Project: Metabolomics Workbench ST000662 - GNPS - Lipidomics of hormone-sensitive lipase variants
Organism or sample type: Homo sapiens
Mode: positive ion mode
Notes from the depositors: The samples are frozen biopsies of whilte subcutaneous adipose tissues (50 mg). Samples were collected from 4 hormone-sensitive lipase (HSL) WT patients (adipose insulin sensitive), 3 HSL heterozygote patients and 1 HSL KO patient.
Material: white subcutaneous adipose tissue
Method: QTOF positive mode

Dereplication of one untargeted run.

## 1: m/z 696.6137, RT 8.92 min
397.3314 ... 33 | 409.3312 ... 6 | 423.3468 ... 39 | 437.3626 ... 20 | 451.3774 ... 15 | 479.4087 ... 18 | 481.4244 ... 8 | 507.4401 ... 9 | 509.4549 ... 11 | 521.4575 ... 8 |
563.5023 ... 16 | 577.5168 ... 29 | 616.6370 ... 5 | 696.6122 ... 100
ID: triacylglycerol; TG 39:1; C42H78O6; [M+NH4]+. Only the total of carbons and double bonds is known.
Peaks:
696.6122 = C42H82NO6+ (precursor)
577.5168 = C37H69O4+
563.5023 = C36H67O4+
521.4575 = C33H61O4+
509.4549 = C32H61O4+
507.4401 = C32H59O4+
481.4244 = C30H57O4+
479.4087 = C30H55O4+
451.3774 = C28H51O4+
437.3626 = C27H49O4+
423.3468 = C26H47O4+
409.3312 = C25H45O4+
397.3314 = C24H45O4+

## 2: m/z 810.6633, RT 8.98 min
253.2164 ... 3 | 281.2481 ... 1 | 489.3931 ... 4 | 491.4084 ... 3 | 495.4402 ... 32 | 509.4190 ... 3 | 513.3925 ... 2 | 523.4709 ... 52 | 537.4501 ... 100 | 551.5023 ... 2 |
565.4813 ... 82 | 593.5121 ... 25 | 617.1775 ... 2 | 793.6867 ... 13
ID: Ion C51H88NO6+, likely [M+NH4]+ of C51H84O6; structure open. Likely class: Glycerolipids.
Peaks:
593.5121 = C37H69O5+
565.4813 = C35H65O5+
537.4501 = C33H61O5+
523.4709 = C33H63O4+
495.4402 = C31H59O4+
489.3931 = C31H53O4+

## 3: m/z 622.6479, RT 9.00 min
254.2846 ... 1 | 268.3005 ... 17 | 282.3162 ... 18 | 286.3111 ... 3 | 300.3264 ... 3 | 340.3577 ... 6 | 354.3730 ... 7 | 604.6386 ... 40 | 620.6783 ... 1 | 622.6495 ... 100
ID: Ion C41H84NO2+, likely [M+H]+ of C41H83NO2; structure open.
Candidates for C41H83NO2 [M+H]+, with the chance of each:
CCCCCCCCCCCCCCCCCCCCCCC(=O)NC(C)C(O)CCCCCCCCCCCCCCC (in silico) 0.11
other 0.89
Peaks:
622.6495 = C41H84NO2+ (precursor)
604.6386 = C41H82NO+
354.3730 = C23H48NO+
340.3577 = C22H46NO+
300.3264 = C19H42NO+
286.3111 = C18H40NO+
282.3162 = C19H40N+
268.3005 = C18H38N+

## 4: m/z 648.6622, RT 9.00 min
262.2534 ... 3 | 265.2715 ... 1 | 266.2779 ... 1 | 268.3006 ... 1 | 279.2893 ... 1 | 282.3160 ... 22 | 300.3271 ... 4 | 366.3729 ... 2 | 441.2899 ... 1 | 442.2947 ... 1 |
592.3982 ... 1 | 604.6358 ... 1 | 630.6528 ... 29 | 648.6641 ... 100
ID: Ion formula C43H86NO2+; adduct and structure open.
Peaks:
648.6641 = C43H86NO2+ (precursor)
630.6528 = C43H84NO+
366.3729 = C24H48NO+
300.3271 = C19H42NO+
282.3160 = C19H40N+
268.3006 = C18H38N+
262.2534 = C18H32N+

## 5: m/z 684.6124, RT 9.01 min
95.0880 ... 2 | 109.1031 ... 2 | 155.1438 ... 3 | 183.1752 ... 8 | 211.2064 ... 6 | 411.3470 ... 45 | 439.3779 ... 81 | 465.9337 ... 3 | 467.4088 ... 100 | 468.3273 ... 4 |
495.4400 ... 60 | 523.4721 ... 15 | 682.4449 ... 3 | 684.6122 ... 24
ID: Level 3: TG 38:0 | C41H78O6 | [M+NH4]+.
Peaks:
684.6122 = C41H82NO6+ (precursor)
523.4721 = C33H63O4+
495.4400 = C31H59O4+
467.4088 = C29H55O4+
439.3779 = C27H51O4+
411.3470 = C25H47O4+
211.2064 = C14H27O+
183.1752 = C12H23O+

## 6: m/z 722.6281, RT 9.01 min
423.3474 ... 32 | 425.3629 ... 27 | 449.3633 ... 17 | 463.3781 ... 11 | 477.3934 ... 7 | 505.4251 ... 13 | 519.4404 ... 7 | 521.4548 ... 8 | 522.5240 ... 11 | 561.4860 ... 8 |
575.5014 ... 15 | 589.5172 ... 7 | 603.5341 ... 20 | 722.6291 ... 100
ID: Ion formula C44H84NO6+; adduct and structure open. Likely class: Glycerolipids.
Peaks:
722.6291 = C44H84NO6+ (precursor)
603.5341 = C39H71O4+
589.5172 = C38H69O4+
575.5014 = C37H67O4+
561.4860 = C36H65O4+
522.5240 = C34H68NO2+
521.4548 = C33H61O4+
519.4404 = C33H59O4+
505.4251 = C32H57O4+
477.3934 = C30H53O4+
463.3781 = C29H51O4+
449.3633 = C28H49O4+
425.3629 = C26H49O4+
423.3474 = C26H47O4+

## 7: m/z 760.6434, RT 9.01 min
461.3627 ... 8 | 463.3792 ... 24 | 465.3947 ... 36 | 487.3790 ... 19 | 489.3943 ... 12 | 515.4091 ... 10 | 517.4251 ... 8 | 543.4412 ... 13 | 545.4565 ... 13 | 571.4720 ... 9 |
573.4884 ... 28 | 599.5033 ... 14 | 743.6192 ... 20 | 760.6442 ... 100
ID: Level 3: TG 44:4 | C47H82O6 | [M+NH4]+. Sum composition; the individual chains are not resolved.
Peaks:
760.6442 = C47H86NO6+ (precursor)
743.6192 = C47H83O6+
599.5033 = C39H67O4+
573.4884 = C37H65O4+
571.4720 = C37H63O4+
545.4565 = C35H61O4+
543.4412 = C35H59O4+
517.4251 = C33H57O4+
515.4091 = C33H55O4+
489.3943 = C31H53O4+
487.3790 = C31H51O4+
465.3947 = C29H53O4+
463.3792 = C29H51O4+
461.3627 = C29H49O4+

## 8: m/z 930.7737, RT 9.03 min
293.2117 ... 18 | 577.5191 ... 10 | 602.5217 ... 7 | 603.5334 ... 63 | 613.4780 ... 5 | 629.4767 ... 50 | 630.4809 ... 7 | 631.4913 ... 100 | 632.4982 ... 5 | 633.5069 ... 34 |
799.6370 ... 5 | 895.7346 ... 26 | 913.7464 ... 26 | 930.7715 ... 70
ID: Best ion formula, uncertain: C57H104NO8+.
Peaks:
930.7715 = C57H104NO8+ (precursor)
913.7464 = C57H101O8+
895.7346 = C57H99O7+
633.5069 = C39H69O6+
631.4913 = C39H67O6+
629.4767 = C39H65O6+
603.5334 = C39H71O4+
577.5191 = C37H69O4+
293.2117 = C18H29O3+

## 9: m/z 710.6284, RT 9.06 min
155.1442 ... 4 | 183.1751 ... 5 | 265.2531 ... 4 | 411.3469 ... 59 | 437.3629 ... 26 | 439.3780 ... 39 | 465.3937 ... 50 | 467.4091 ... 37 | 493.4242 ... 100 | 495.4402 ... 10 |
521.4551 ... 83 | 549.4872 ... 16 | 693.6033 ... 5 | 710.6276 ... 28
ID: triacylglycerol; TG 40:1; C43H80O6; [M+NH4]+.
Peaks:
710.6276 = C43H84NO6+ (precursor)
693.6033 = C43H81O6+
549.4872 = C35H65O4+
521.4551 = C33H61O4+
495.4402 = C31H59O4+
493.4242 = C31H57O4+
467.4091 = C29H55O4+
465.3937 = C29H53O4+
439.3780 = C27H51O4+
437.3629 = C27H49O4+
411.3469 = C25H47O4+
183.1751 = C12H23O+

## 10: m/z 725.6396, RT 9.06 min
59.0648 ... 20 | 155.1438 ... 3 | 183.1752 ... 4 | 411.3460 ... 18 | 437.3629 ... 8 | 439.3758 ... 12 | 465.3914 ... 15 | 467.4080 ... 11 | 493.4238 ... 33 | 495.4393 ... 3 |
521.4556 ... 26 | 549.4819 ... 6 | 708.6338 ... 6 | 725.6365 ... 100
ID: Ion formula C43H85N2O6+; adduct and structure open. This ion alone may not settle the call.
Peaks:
725.6365 = C43H85N2O6+ (precursor)
549.4819 = C30H65N2O6+
495.4393 = C31H59O4+
467.4080 = C29H55O4+
465.3914 = C24H53N2O6+
437.3629 = C27H49O4+
411.3460 = C25H47O4+
183.1752 = C12H23O+
155.1438 = C10H19O+

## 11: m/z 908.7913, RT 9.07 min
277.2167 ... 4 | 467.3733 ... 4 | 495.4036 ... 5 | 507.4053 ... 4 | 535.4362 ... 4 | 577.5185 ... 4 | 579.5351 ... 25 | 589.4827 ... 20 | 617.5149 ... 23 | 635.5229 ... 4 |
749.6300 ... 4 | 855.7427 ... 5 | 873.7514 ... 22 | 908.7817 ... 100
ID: C55H102O8, [M+NH4]+: TG 52:2;O2 or an isomer (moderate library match). Class: triacylglycerol.
Peaks:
908.7817 = C55H106NO8+ (precursor)
749.6300 = C46H85O7+
635.5229 = C39H71O6+
579.5351 = C37H71O4+
535.4362 = C33H59O5+
507.4053 = C31H55O5+
277.2167 = C18H29O2+

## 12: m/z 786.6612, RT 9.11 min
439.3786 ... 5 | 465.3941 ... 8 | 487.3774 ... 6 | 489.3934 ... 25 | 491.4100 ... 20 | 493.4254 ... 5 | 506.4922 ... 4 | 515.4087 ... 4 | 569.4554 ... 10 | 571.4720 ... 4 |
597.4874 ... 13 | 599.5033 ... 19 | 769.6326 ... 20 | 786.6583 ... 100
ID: [M+NH4]+ of TG 46:5, C49H84O6 (rule-based lipid annotation). Sum composition; the individual chains are not resolved.
Peaks:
786.6583 = C49H88NO6+ (precursor)
769.6326 = C49H85O6+
599.5033 = C39H67O4+
597.4874 = C39H65O4+
571.4720 = C37H63O4+
569.4554 = C37H61O4+
515.4087 = C33H55O4+
506.4922 = C33H64NO2+
493.4254 = C31H57O4+
491.4100 = C31H55O4+
489.3934 = C31H53O4+
487.3774 = C31H51O4+
465.3941 = C29H53O4+
439.3786 = C27H51O4+

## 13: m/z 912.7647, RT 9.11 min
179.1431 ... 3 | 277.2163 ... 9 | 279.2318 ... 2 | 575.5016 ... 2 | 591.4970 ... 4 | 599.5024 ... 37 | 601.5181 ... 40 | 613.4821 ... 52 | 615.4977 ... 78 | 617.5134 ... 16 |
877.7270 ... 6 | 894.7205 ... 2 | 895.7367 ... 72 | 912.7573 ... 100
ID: [M+NH4]+ of C57H98O7. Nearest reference: TG 54:6;O; the fit is partial. Class: triacylglycerol.
Peaks:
912.7573 = C57H102NO7+ (precursor)
895.7367 = C57H99O7+
615.4977 = C39H67O5+
613.4821 = C39H65O5+
601.5181 = C39H69O4+
277.2163 = C18H29O2+
179.1431 = C12H19O+

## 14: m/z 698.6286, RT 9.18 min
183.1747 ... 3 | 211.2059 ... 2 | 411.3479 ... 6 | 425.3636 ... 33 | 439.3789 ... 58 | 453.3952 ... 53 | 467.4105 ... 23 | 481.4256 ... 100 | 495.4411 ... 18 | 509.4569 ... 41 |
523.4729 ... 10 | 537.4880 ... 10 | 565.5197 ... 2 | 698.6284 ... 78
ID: Lipid: TG 39:0 (C42H80O6, [M+NH4]+). Sum composition; the individual chains are not resolved.
Peaks:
698.6284 = C42H84NO6+ (precursor)
537.4880 = C34H65O4+
523.4729 = C33H63O4+
509.4569 = C32H61O4+
495.4411 = C31H59O4+
481.4256 = C30H57O4+
467.4105 = C29H55O4+
453.3952 = C28H53O4+
439.3789 = C27H51O4+
425.3636 = C26H49O4+
411.3479 = C25H47O4+

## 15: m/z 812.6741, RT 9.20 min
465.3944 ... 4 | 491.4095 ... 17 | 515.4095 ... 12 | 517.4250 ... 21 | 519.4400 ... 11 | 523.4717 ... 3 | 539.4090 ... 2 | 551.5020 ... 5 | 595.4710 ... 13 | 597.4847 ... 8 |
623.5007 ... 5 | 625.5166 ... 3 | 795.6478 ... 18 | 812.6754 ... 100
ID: triacylglycerol; TG 48:6; C51H86O6; [M+NH4]+. Sum composition; the individual chains are not resolved.
Peaks:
812.6754 = C51H90NO6+ (precursor)
795.6478 = C51H87O6+
625.5166 = C41H69O4+
623.5007 = C41H67O4+
595.4710 = C39H63O4+
551.5020 = C35H67O4+
539.4090 = C35H55O4+
523.4717 = C33H63O4+
519.4400 = C33H59O4+
517.4250 = C33H57O4+
515.4095 = C33H55O4+
491.4095 = C31H55O4+
465.3944 = C29H53O4+

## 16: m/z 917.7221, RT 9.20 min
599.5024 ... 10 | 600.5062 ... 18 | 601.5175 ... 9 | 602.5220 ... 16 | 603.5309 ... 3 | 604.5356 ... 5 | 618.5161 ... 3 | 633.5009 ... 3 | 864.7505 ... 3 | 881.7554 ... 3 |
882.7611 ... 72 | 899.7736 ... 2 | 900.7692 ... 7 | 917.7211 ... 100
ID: Not annotated.

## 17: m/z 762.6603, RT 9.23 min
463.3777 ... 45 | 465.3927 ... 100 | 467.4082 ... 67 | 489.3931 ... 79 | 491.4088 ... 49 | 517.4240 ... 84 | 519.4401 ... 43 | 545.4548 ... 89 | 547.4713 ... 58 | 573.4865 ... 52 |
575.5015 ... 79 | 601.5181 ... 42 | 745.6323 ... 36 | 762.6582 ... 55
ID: Level 3: TG 44:3 | C47H84O6 | [M+NH4]+.
Peaks:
762.6582 = C47H88NO6+ (precursor)
745.6323 = C47H85O6+
601.5181 = C39H69O4+
575.5015 = C37H67O4+
573.4865 = C37H65O4+
547.4713 = C35H63O4+
545.4548 = C35H61O4+
519.4401 = C33H59O4+
517.4240 = C33H57O4+
491.4088 = C31H55O4+
489.3931 = C31H53O4+
467.4082 = C29H55O4+
465.3927 = C29H53O4+
463.3777 = C29H51O4+

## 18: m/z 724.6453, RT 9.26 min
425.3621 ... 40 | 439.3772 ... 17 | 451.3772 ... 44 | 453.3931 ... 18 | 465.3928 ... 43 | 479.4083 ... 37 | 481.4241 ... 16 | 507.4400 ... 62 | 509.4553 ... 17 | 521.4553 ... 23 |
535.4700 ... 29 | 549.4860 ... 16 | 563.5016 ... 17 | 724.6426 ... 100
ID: triacylglycerol; TG 41:1; C44H82O6; [M+NH4]+. Only the total of carbons and double bonds is known.
Peaks:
724.6426 = C44H86NO6+ (precursor)
563.5016 = C36H67O4+
549.4860 = C35H65O4+
535.4700 = C34H63O4+
521.4553 = C33H61O4+
509.4553 = C32H61O4+
507.4400 = C32H59O4+
481.4241 = C30H57O4+
479.4083 = C30H55O4+
465.3928 = C29H53O4+
453.3931 = C28H53O4+
451.3772 = C28H51O4+
439.3772 = C27H51O4+
425.3621 = C26H49O4+

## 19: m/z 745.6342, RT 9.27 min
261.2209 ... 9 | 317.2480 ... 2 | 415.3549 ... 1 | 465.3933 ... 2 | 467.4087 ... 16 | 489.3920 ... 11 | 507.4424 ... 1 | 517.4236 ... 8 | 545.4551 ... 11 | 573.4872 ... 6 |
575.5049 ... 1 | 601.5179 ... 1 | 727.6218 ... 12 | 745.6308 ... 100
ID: Ion formula C47H85O6+; adduct and structure open. Likely class: Glycerolipids.
Peaks:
745.6308 = C47H85O6+ (precursor)
727.6218 = C47H83O5+
601.5179 = C39H69O4+
575.5049 = C37H67O4+
573.4872 = C37H65O4+
545.4551 = C35H61O4+
517.4236 = C33H57O4+
507.4424 = C32H59O4+
489.3920 = C31H53O4+
467.4087 = C29H55O4+
465.3933 = C29H53O4+
317.2480 = C21H33O2+
261.2209 = C18H29O+

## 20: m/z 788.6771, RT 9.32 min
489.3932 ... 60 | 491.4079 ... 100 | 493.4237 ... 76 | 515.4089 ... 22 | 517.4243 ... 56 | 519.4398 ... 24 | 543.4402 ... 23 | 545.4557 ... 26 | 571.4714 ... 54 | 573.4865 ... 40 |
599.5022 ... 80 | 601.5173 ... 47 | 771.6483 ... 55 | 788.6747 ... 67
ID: [M+NH4]+ of TG 46:4, C49H86O6 (rule-based lipid annotation). Sum composition; the individual chains are not resolved.
Peaks:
788.6747 = C49H90NO6+ (precursor)
771.6483 = C49H87O6+
601.5173 = C39H69O4+
599.5022 = C39H67O4+
573.4865 = C37H65O4+
571.4714 = C37H63O4+
545.4557 = C35H61O4+
543.4402 = C35H59O4+
519.4398 = C33H59O4+
517.4243 = C33H57O4+
515.4089 = C33H55O4+
493.4237 = C31H57O4+
491.4079 = C31H55O4+
489.3932 = C31H53O4+

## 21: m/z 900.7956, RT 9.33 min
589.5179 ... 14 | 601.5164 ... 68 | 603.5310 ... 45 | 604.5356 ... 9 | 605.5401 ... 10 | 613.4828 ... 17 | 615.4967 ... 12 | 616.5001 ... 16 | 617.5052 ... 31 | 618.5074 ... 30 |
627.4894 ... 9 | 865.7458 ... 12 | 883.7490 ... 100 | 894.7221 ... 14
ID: Formula only (level 4): ion C57H106NO6+; adduct uncertain.
Peaks:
618.5074 = C38H68NO5+
617.5052 = C38H67NO5+•
615.4967 = C39H67O5+
605.5401 = C38H71NO4+•
601.5164 = C39H69O4+
589.5179 = C38H69O4+

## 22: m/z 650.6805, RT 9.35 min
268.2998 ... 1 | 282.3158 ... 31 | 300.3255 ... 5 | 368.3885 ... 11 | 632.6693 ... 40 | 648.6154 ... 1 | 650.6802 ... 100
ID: Ion C43H88NO2+, likely [M+H]+ of C43H87NO2; structure open. Likely class: Sphingolipids.
Candidates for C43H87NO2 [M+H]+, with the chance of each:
CCCCCCCCCCCCCCCCCCCCCCCC(=O)NC(CC)C(O)CCCCCCCCCCCCCCC (in silico) 0.08
CCCCCCCCCCCCCCCCCCCCCCCC(=O)NC(C)C(O)CCCCCCCCCCCCCCCC (in silico) 0.07
other 0.85
Peaks:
650.6802 = C43H88NO2+ (precursor)
632.6693 = C43H86NO+
368.3885 = C24H50NO+
300.3255 = C19H42NO+
282.3158 = C19H40N+

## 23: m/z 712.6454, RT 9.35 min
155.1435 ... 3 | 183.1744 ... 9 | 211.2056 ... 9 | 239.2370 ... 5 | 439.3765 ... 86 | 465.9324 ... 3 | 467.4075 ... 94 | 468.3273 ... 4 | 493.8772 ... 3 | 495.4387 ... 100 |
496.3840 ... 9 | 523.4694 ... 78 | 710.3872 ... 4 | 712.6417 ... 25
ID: triacylglycerol; TG 40:0; C43H82O6; [M+NH4]+. Only the total of carbons and double bonds is known.
Peaks:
712.6417 = C43H86NO6+ (precursor)
495.4387 = C31H59O4+
467.4075 = C29H55O4+
439.3765 = C27H51O4+
239.2370 = C16H31O+
211.2056 = C14H27O+
183.1744 = C12H23O+

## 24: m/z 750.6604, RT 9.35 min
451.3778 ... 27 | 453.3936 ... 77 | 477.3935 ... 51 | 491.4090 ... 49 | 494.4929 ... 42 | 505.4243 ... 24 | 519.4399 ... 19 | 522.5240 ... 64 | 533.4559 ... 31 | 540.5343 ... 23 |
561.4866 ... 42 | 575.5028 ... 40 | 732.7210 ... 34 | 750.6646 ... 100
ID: Ion formula C46H88NO6+; adduct and structure open. Likely class: Glycerolipids.
Peaks:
750.6646 = C46H88NO6+ (precursor)
575.5028 = C37H67O4+
561.4866 = C36H65O4+
540.5343 = C34H70NO3+
533.4559 = C34H61O4+
522.5240 = C34H68NO2+
519.4399 = C33H59O4+
505.4243 = C32H57O4+
494.4929 = C32H64NO2+
491.4090 = C31H55O4+
477.3935 = C30H53O4+
453.3936 = C28H53O4+
451.3778 = C28H51O4+

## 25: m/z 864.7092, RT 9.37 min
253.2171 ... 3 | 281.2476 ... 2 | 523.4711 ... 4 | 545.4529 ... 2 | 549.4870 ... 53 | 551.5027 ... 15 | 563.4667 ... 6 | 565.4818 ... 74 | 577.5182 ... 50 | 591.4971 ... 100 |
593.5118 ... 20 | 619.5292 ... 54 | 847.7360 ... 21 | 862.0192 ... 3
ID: Best ion formula, uncertain: C55H94NO6+.
Peaks:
619.5292 = C39H71O5+
593.5118 = C37H69O5+
591.4971 = C37H67O5+
577.5182 = C37H69O4+
565.4818 = C35H65O5+
563.4667 = C35H63O5+
551.5027 = C35H67O4+
549.4870 = C35H65O4+

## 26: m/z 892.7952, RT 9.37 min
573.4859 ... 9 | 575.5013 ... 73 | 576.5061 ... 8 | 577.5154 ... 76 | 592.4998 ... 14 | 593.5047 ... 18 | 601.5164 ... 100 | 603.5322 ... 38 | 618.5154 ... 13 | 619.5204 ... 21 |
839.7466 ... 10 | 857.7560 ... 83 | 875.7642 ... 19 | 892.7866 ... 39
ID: The ion is best explained as C55H106NO7+.
Peaks:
857.7560 = C55H101O6+
839.7466 = C55H99O5+
619.5204 = C38H69NO5+•
603.5322 = C39H71O4+
593.5047 = C36H67NO5+•
575.5013 = C37H67O4+

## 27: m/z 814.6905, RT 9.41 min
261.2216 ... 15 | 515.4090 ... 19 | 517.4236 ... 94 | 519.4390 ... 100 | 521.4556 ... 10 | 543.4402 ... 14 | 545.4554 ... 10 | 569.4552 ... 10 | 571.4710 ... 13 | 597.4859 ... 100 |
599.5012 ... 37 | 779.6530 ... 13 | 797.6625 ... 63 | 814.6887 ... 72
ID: triacylglycerol; TG 48:5; C51H88O6; [M+NH4]+. Sum composition; the individual chains are not resolved.
Peaks:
814.6887 = C51H92NO6+ (precursor)
797.6625 = C51H89O6+
779.6530 = C51H87O5+
599.5012 = C39H67O4+
597.4859 = C39H65O4+
571.4710 = C37H63O4+
569.4552 = C37H61O4+
545.4554 = C35H61O4+
543.4402 = C35H59O4+
521.4556 = C33H61O4+
519.4390 = C33H59O4+
517.4236 = C33H57O4+
515.4090 = C33H55O4+
261.2216 = C18H29O+

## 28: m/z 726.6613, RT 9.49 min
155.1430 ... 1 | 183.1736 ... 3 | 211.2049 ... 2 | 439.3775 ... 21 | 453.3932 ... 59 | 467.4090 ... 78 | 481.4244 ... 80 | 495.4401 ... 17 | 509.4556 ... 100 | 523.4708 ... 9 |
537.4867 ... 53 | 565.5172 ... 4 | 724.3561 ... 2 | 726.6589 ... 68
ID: Level 3: TG 41:0 | C44H84O6 | [M+NH4]+.
Peaks:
726.6589 = C44H88NO6+ (precursor)
537.4867 = C34H65O4+
523.4708 = C33H63O4+
509.4556 = C32H61O4+
495.4401 = C31H59O4+
481.4244 = C30H57O4+
467.4090 = C29H55O4+
453.3932 = C28H53O4+
439.3775 = C27H51O4+

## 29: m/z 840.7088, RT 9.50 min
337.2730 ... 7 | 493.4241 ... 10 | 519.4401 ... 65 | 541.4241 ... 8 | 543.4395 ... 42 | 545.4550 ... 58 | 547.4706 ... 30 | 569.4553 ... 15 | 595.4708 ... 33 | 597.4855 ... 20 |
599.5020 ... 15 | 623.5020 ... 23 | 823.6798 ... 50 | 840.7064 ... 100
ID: Lipid: TG 50:6 (C53H90O6, [M+NH4]+).
Peaks:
840.7064 = C53H94NO6+ (precursor)
823.6798 = C53H91O6+
623.5020 = C41H67O4+
599.5020 = C39H67O4+
597.4855 = C39H65O4+
595.4708 = C39H63O4+
569.4553 = C37H61O4+
547.4706 = C35H63O4+
545.4550 = C35H61O4+
543.4395 = C35H59O4+
541.4241 = C35H57O4+
519.4401 = C33H59O4+
493.4241 = C31H57O4+
337.2730 = C21H37O3+

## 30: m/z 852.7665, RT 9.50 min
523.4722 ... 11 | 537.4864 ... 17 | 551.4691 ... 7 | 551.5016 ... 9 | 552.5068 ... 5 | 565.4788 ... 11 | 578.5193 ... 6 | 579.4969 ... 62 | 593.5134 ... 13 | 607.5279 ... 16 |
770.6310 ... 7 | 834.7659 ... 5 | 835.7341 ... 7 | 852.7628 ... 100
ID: Ion formula C52H102NO7+; adduct and structure open. Likely class: Glycerolipids.
Peaks:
852.7628 = C52H102NO7+ (precursor)
607.5279 = C38H71O5+
593.5134 = C37H69O5+
579.4969 = C36H67O5+
551.5016 = C35H67O4+
551.4691 = C34H63O5+
537.4864 = C34H65O4+
523.4722 = C33H63O4+
